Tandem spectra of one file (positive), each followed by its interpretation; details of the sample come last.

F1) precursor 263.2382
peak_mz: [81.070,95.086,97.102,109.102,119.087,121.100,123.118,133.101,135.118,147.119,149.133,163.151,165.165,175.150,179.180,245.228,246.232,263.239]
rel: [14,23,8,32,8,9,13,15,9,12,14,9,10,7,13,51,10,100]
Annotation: Composition C18H31O+; not identified further. Class: Fatty Acyls. May be an in-source fragment. Eluted at 576 s.
Peak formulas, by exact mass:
- 263.239 C18H31O+ precursor
- 245.228 C18H29+
- 179.180 C13H23+
- 175.150 C13H19+
- 165.165 C12H21+
- 149.133 C11H17+
- 135.118 C10H15+
- 133.101 C10H13+
- 123.118 C9H15+
- 119.087 C9H11+
- 109.102 C8H13+
- 97.102 C7H13+
- 95.086 C7H11+
- 81.070 C6H9+

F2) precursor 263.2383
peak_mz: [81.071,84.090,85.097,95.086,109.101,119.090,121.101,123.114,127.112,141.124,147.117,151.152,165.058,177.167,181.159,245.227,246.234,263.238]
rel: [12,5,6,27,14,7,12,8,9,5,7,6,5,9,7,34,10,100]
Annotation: Composition C18H31O+; not identified further. May be an in-source fragment. Eluted at 574 s.
Peak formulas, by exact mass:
- 263.238 C18H31O+ precursor
- 245.227 C18H29+
- 181.159 C12H21O+
- 147.117 C11H15+
- 127.112 C8H15O+
- 121.101 C9H13+
- 109.101 C8H13+
- 95.086 C7H11+
- 81.071 C6H9+

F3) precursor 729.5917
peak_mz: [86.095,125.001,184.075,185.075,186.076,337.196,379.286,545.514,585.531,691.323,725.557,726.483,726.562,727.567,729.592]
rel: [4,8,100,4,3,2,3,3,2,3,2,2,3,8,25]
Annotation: Level 3: SM 36:2;O2 | C41H81N2O6P | [M+H]+. Eluted at 575 s.
Peak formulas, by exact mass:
- 729.592 C41H82N2O6P+ precursor
- 184.075 C5H15NO4P+
- 125.001 C2H6O4P+
- 86.095 C5H12N+

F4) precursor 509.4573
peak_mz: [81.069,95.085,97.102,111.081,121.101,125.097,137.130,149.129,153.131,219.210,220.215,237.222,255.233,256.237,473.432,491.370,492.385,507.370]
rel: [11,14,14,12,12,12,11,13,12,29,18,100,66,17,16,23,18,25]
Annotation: Composition C32H61O4+; not identified further. Eluted at 559 s.
Peak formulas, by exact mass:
- 255.233 C16H31O2+
- 237.222 C16H29O+
- 219.210 C16H27+
- 125.097 C8H13O+
- 121.101 C9H13+
- 111.081 C7H11O+
- 97.102 C7H13+
- 95.085 C7H11+
- 81.069 C6H9+

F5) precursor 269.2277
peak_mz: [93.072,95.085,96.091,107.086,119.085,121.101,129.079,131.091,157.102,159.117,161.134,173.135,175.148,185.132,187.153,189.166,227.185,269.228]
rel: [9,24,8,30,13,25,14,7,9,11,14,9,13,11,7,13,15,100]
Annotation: Composition C20H29+; not identified further. Eluted at 562 s.
Peak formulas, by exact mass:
- 269.228 C20H29+ precursor
- 189.166 C14H21+
- 185.132 C14H17+
- 175.148 C13H19+
- 161.134 C12H17+
- 159.117 C12H15+
- 157.102 C12H13+
- 121.101 C9H13+
- 119.085 C9H11+
- 107.086 C8H11+
- 95.085 C7H11+
- 93.072 C7H9+

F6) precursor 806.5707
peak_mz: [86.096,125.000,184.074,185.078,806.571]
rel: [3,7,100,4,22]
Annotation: PC 38:6, C46H80NO8P, [M+H]+; phosphatidylcholine by its class-specific fragments. Only the total of carbons and double bonds is known. Eluted at 565 s.
Peak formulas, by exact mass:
- 806.571 C46H81NO8P+ precursor
- 184.074 C5H15NO4P+
- 125.000 C2H6O4P+

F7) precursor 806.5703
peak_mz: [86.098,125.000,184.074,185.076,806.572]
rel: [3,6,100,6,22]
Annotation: phosphatidylcholine; PC 38:6; C46H80NO8P; [M+H]+. Eluted at 567 s.
Peak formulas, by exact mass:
- 806.572 C46H81NO8P+ precursor
- 184.074 C5H15NO4P+
- 125.000 C2H6O4P+

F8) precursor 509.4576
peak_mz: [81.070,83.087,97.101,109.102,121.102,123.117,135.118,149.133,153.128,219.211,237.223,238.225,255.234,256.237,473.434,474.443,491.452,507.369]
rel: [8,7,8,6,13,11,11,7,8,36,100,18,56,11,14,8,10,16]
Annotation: Composition C32H61O4+; not identified further. Eluted at 558 s.
Peak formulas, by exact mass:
- 491.452 C32H59O3+
- 473.434 C32H57O2+
- 255.234 C16H31O2+
- 237.223 C16H29O+
- 219.211 C16H27+
- 153.128 C10H17O+
- 149.133 C11H17+
- 135.118 C10H15+
- 123.117 C9H15+
- 121.102 C9H13+
- 109.102 C8H13+
- 97.101 C7H13+
- 83.087 C6H11+
- 81.070 C6H9+

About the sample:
Sample origin: Homo sapiens
Mass spectrometer: maXis 4G
Preparation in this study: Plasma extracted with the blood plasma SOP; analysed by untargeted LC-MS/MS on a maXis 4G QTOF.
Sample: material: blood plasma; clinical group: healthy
Dataset: Nobel twin study blood plasma
